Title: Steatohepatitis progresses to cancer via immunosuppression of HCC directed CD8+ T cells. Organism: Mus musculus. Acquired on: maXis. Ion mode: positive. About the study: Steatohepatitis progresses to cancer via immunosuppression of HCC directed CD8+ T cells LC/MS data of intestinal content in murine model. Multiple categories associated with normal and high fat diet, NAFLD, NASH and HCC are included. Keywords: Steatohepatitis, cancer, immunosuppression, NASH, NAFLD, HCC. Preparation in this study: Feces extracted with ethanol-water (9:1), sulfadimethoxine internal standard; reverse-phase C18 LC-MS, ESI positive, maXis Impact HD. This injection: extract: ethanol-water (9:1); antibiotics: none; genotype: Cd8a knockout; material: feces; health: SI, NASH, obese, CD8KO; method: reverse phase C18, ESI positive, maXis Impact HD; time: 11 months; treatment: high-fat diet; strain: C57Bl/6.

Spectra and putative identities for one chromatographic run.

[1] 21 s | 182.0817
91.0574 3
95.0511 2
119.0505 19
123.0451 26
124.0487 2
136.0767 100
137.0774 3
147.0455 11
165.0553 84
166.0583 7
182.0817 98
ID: Tyrosine, C9H11NO3, [M+H]+, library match (level 2). SMILES NC(Cc1ccc(O)cc1)C(=O)O. Class: Organic acids and derivatives > Carboxylic acids and derivatives.
Assigned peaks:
- 182.0817 C9H12NO3+ precursor
- 165.0553 C9H9O3+ (loss of NH3)
- 147.0455 C9H7O2+ (loss of H2O + NH3)
- 136.0767 C8H10NO+ (loss of CH2O2)
- 123.0451 C7H7O2+ (loss of C2H5NO)
- 119.0505 C8H7O+ (loss of CH5NO2)

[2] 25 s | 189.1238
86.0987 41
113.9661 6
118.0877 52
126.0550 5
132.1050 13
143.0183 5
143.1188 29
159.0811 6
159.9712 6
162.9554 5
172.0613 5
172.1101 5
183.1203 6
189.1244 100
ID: C8H17N2O3+; most likely C8H16N2O3 as [M+H]+. No structure assigned. Class: Carboxylic acids and derivatives.
Assigned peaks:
- 189.1244 C8H17N2O3+ precursor
- 143.1188 C7H15N2O+ (loss of CH2O2)
- 126.0550 C6H8NO2+ (loss of C2H9NO)
- 118.0877 C5H12NO2+ (loss of C3H5NO)
Chance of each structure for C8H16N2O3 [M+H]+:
- Gly-Ile, CCC(C)C(NC(=O)CN)C(=O)O: 0.14
- Ala-Val, CC(N)C(=O)NC(C(=O)O)C(C)C: 0.11
- 3-methyl-2-(methylcarbamoylamino)pentanoic acid, CCC(C)C(NC(=O)NC)C(=O)O: 0.08
- none of these: 0.67

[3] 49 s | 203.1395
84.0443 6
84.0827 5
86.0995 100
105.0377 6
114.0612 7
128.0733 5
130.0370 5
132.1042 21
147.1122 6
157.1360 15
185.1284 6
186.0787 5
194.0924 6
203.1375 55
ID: No confident match or formula.

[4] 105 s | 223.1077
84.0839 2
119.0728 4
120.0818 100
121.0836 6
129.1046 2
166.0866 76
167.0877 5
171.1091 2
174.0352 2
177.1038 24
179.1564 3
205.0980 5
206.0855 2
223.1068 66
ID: [M+H]+ of Glycyl-L-phenylalanine (C11H14N2O3); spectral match. NCC(=O)NC(Cc1ccccc1)C(=O)O. Class: Organic acids and derivatives / Carboxylic acids and derivatives.
Assigned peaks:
- 223.1068 C11H15N2O3+ precursor
- 205.0980 C11H13N2O2+ (loss of H2O)
- 177.1038 C10H13N2O+ (loss of CH2O2)
- 166.0866 C9H12NO2+ (piece *NC(Cc1ccccc1)C(=O)O)
- 120.0818 C8H10N+ phenylalanine immonium

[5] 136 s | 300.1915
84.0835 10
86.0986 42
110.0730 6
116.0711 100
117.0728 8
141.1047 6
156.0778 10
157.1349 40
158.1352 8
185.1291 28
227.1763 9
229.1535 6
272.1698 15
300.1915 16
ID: C14H26N3O4+; most likely C14H25N3O4 as [M+H]+. No structure assigned. Class: Carboxylic acids and derivatives.
Assigned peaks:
- 300.1915 C14H26N3O4+ precursor
- 227.1763 C12H23N2O2+ (loss of C2H3NO2)
- 185.1291 C9H17N2O2+ (loss of C5H9NO2)
- 157.1349 C8H17N2O+ (loss of C6H9NO3)
- 156.0778 C6H10N3O2+ (loss of C8H16O2)
- 116.0711 C5H10NO2+ (loss of C9H16N2O2)
Chance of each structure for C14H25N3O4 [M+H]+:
- Ala-Ile-Pro, CCC(C)C(NC(=O)C(C)N)C(=O)N1CCCC1C(=O)O: 0.11
- Ala-Leu-Pro, CC(C)CC(NC(=O)C(C)N)C(=O)N1CCCC1C(=O)O: 0.09
- none of these: 0.80

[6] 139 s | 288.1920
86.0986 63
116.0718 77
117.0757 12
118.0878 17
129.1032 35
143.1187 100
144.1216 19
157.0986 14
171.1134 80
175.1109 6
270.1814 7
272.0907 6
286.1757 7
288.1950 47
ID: C13H26N3O4+; most likely C13H25N3O4 as [M+H]+. No structure assigned.
Assigned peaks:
- 288.1950 C13H26N3O4+ precursor
- 270.1814 C13H24N3O3+ (loss of H2O)
- 171.1134 C8H15N2O2+ (loss of C5H11NO2)
- 157.0986 C7H13N2O2+ (loss of C6H13NO2)
- 143.1187 C7H15N2O+ (loss of C6H11NO3)
- 129.1032 C6H13N2O+ (loss of C7H13NO3)
- 116.0718 C5H10NO2+ (loss of C8H16N2O2)
Chance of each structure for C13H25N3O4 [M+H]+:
- Gly-Ile-Val, CCC(C)C(NC(=O)CN)C(=O)NC(C(=O)O)C(C)C: 0.17
- Gly-Leu-Val, CC(C)CC(NC(=O)CN)C(=O)NC(C(=O)O)C(C)C: 0.09
- Gly-Val-Ile, CCC(C)C(NC(=O)C(NC(=O)CN)C(C)C)C(=O)O: 0.03
- none of these: 0.71

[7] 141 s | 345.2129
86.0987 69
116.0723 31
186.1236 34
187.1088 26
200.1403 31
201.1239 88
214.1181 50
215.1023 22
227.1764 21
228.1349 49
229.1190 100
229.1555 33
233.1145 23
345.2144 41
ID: C15H29N4O5+; most likely C15H28N4O5 as [M+H]+. No structure assigned.
Assigned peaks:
- 345.2144 C15H29N4O5+ precursor
- 233.1145 C9H17N2O5+ (loss of C6H12N2)
- 229.1555 C11H21N2O3+ (loss of C4H8N2O2)
- 229.1190 C10H17N2O4+ (loss of C5H12N2O)
- 228.1349 C10H18N3O3+ (loss of C5H11NO2)
- 227.1764 C12H23N2O2+ (loss of C3H6N2O3)
- 201.1239 C9H17N2O3+ (loss of C6H12N2O2)
- 200.1403 C9H18N3O2+ (loss of C6H11NO3)
- 187.1088 C8H15N2O3+ (loss of C7H14N2O2)
- 186.1236 C8H16N3O2+ (loss of C7H13NO3)

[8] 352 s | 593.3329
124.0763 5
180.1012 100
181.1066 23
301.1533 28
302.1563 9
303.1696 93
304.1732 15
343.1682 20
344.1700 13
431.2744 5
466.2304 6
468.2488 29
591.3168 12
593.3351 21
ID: C33H45N4O6+; most likely C33H44N4O6 as [M+H]+. No structure assigned. Class: Tetrapyrroles and derivatives.
Assigned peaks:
- 593.3351 C33H45N4O6+ precursor
- 344.1700 C14H24N4O6+•
- 343.1682 C19H23N2O4+
- 180.1012 C8H12N4O+•
- 124.0763 C7H10NO+
Chance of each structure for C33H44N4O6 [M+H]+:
- Urobilinogen, CCC1=C(C)C(Cc2[nH]c(Cc3[nH]c(CC4NC(=O)C(C)=C4CC)c(C)c3CCC(=O)O)c(CCC(=O)O)c2C)NC1=O: 0.47
- CCC1=C(C)C(Cc2[nH]c(Cc3[nH]c(CC4NC(=O)C(CC)=C4C)c(C)c3CCC(=O)O)c(CCC(=O)O)c2C)NC1=O: 0.14
- none of these: 0.39

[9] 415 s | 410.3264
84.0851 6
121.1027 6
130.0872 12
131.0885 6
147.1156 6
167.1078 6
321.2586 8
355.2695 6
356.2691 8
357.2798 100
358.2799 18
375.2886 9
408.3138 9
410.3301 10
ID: Composition C24H44NO4+; not identified further. Class: Steroids and steroid derivatives.
Assigned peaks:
- 410.3301 C24H44NO4+ precursor
- 357.2798 C24H37O2+ (loss of 2 H2O + NH3)
- 321.2586 C24H33+ (loss of H11NO4)
- 167.1078 C10H15O2+
- 130.0872 C6H12NO2+
Chance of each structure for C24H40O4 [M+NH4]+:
- Deoxycholic acid, CC(CCC(=O)O)C1CCC2C3CCC4CC(O)CCC4(C)C3CC(O)C12C: 0.07
- Hyodeoxycholic acid, CC(CCC(=O)O)C1CCC2C3CC(O)C4CC(O)CCC4(C)C3CCC12C: 0.05
- ChenoDeoxyCholic acid, CC(CCC(=O)O)C1CCC2C3C(O)CC4CC(O)CCC4(C)C3CCC12C: 0.04
- none of these: 0.84

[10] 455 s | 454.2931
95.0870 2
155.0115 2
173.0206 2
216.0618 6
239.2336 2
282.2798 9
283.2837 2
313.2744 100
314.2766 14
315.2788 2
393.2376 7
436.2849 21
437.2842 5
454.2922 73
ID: LPE 16:0, C21H44NO7P, [M+H]+; lysophosphatidylethanolamine by its class-specific fragments.
Assigned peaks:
- 454.2922 C21H45NO7P+ precursor
- 436.2849 C21H43NO6P+ (loss of H2O)
- 313.2744 C19H37O3+ (loss of C2H8NO4P)
- 282.2798 C18H36NO+ (loss of C3H9O6P)

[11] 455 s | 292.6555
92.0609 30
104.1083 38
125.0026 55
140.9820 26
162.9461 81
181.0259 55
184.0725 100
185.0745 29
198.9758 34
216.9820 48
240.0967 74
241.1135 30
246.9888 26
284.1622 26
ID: No annotation.

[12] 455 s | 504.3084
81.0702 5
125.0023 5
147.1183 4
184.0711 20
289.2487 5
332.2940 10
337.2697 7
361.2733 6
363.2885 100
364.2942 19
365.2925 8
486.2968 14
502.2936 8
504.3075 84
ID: Level 4: C25H47NO7P+.
Assigned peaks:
- 504.3075 C25H47NO7P+ precursor
- 81.0702 C6H9+

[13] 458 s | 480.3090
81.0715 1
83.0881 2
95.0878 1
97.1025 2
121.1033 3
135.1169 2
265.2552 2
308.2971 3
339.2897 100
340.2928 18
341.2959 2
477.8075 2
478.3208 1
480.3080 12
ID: Level 3: LPE 18:1 | C23H46NO7P | [M+H]+.
Assigned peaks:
- 480.3080 C23H47NO7P+ precursor
- 339.2897 C21H39O3+ (loss of C2H8NO4P)

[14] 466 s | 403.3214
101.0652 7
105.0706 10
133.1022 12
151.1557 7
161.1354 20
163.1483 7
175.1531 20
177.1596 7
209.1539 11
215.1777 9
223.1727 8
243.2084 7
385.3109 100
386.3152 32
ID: Composition C26H43O3+; not identified further.
Assigned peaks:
- 385.3109 C26H41O2+ (loss of H2O)
- 209.1539 C13H21O2+ (loss of C13H22O)
- 163.1483 C12H19+
- 133.1022 C10H13+
- 105.0706 C8H9+

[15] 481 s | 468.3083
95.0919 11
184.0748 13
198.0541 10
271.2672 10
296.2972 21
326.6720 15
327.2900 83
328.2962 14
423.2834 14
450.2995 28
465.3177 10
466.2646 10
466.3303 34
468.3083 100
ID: Composition C22H47NO7P+; not identified further. Class: Glycerophospholipids.
Assigned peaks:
- 468.3083 C22H47NO7P+ precursor
- 450.2995 C22H45NO6P+ (loss of H2O)
- 327.2900 C20H39O3+ (loss of C2H8NO4P)
- 296.2972 C19H38NO+ (loss of C3H9O6P)
- 198.0541 C5H13NO5P+
- 184.0748 C5H15NO4P+

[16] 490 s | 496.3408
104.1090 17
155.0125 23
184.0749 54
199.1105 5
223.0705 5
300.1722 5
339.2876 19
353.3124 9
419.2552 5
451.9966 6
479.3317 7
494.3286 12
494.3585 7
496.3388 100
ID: Level 3: LPC 16:0 | C24H50NO7P | [M+H]+.
Assigned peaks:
- 496.3388 C24H51NO7P+ precursor
- 199.1105 C7H20O4P+
- 184.0749 C5H15NO4P+

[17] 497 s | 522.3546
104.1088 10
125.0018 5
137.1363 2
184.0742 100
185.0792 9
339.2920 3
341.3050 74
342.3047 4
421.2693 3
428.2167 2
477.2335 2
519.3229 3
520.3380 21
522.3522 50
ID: [M+H]+ of LPC 18:1, C26H52NO7P (rule-based lipid annotation).
Assigned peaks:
- 522.3522 C26H53NO7P+ precursor
- 341.3050 C21H41O3+ (loss of C5H12NO4P)
- 184.0742 C5H15NO4P+

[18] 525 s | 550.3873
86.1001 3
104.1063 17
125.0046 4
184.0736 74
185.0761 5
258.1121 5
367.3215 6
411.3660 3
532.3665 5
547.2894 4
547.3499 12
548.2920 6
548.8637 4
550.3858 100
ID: Fragments are those of a lysophosphatidylcholine. Mass fits LPC 20:1, C28H56NO7P, as [M+H]+. The chain is known only by its carbons and double bonds.
Assigned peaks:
- 550.3858 C28H57NO7P+ precursor
- 367.3215 C23H43O3+ (loss of C5H14NO4P)
- 258.1121 C8H21NO6P+
- 184.0736 C5H15NO4P+

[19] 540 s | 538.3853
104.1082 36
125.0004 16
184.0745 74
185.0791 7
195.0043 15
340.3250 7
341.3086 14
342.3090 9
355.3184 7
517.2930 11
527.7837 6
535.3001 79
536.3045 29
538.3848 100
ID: Level 3: LPC 19:0 | C27H56NO7P | [M+H]+.
Assigned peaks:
- 538.3848 C27H57NO7P+ precursor
- 341.3086 C24H39N+•
- 184.0745 C5H15NO4P+
- 125.0004 C2H6O4P+
- 104.1082 C5H14NO+

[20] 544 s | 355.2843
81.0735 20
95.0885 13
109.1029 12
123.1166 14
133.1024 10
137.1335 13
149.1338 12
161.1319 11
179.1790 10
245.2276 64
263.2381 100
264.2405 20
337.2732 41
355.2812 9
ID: [M+H]+ of MG 18:2, C21H38O4; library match, given at the level the spectrum supports. (monoacylglycerol).
Assigned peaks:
- 263.2381 C18H31O+ (loss of C3H8O3)
- 245.2276 C18H29+ (loss of C3H10O4)
- 149.1338 C11H17+
- 137.1335 C10H17+
- 133.1024 C10H13+
- 123.1166 C9H15+

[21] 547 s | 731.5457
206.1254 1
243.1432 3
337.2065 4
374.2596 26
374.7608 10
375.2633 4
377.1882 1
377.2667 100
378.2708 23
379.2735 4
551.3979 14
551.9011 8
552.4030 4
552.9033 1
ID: Composition C42H76NaO8+; not identified further.
Assigned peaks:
- 551.3979 C32H55O7+ (loss of C10H21NaO)
- 377.2667 C21H38NaO4+

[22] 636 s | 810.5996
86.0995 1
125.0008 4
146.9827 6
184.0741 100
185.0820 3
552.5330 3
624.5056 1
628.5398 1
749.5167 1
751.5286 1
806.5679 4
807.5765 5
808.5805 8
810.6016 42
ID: C46H85NO8P+; most likely C46H84NO8P as [M+H]+. No structure assigned. Class: Glycerophospholipids.
Assigned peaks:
- 810.6016 C46H85NO8P+ precursor
- 184.0741 C5H15NO4P+
- 125.0008 C2H6O4P+

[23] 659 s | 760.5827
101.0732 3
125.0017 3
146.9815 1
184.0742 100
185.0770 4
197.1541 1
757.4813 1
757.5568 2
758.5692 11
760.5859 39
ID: PC 34:1, C42H82NO8P, [M+H]+; phosphatidylcholine by its class-specific fragments.
Assigned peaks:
- 760.5859 C42H83NO8P+ precursor
- 184.0742 C5H15NO4P+

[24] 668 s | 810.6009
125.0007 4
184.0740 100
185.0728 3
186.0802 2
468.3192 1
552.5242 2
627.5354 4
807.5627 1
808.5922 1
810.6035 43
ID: Level 3: PC 38:4 | C46H84NO8P | [M+H]+. Sum composition; the individual chains are not resolved.
Assigned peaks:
- 810.6035 C46H85NO8P+ precursor
- 184.0740 C5H15NO4P+
- 125.0007 C2H6O4P+

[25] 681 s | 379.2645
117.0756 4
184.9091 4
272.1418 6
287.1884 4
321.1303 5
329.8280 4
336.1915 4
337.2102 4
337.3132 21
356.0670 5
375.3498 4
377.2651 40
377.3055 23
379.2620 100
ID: Unknown.

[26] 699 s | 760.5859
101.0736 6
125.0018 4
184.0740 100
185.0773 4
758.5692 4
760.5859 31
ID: Lipid: PC 34:1 (C42H82NO8P, [M+H]+).
Assigned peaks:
- 760.5859 C42H83NO8P+ precursor
- 184.0740 C5H15NO4P+

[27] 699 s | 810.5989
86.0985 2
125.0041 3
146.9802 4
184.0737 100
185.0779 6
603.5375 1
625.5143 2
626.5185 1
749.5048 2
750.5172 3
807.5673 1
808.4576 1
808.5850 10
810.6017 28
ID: C46H85NO8P+; most likely C46H84NO8P as [M+H]+. No structure assigned. Class: Glycerophospholipids.
Assigned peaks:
- 810.6017 C46H85NO8P+ precursor
- 184.0737 C5H15NO4P+

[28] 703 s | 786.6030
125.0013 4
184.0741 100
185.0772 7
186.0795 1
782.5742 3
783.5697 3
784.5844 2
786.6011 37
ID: Lipid: PC 36:2 (C44H84NO8P, [M+H]+).
Assigned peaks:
- 786.6011 C44H85NO8P+ precursor
- 184.0741 C5H15NO4P+
- 125.0013 C2H6O4P+

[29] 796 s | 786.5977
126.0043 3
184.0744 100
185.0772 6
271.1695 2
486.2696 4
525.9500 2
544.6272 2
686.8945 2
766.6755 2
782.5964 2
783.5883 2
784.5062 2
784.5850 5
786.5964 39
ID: phosphatidylcholine; PC 36:2; C44H84NO8P; [M+H]+.
Assigned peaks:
- 786.5964 C44H85NO8P+ precursor
- 184.0744 C5H15NO4P+

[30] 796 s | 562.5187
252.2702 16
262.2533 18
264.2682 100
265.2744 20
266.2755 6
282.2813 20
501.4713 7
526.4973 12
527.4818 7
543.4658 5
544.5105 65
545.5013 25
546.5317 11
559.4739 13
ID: Cer 18:1;O2/18:2, C36H67NO3, [M+H]+; ceramide by its class-specific fragments.
Assigned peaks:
- 544.5105 C36H66NO2+ (loss of H2O)
- 501.4713 C34H61O2+ (loss of C2H7NO)
- 282.2813 C18H36NO+
- 262.2533 C18H32N+
- 252.2702 C17H34N+

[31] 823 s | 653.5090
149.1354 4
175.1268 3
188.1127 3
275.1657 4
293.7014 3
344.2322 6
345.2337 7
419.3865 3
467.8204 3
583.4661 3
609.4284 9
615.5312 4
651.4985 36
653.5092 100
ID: Not annotated.

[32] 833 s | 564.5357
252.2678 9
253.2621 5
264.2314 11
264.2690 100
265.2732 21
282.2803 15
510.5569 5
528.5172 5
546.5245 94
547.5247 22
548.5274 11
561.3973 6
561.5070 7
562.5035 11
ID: Cer 18:1;O2/18:1, C36H69NO3, [M+H]+; ceramide by its class-specific fragments. Double-bond positions are not determined.
Assigned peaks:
- 546.5245 C36H68NO2+ (loss of H2O)
- 528.5172 C36H66NO+ (loss of 2 H2O)
- 282.2803 C18H36NO+
- 264.2690 C18H34N+
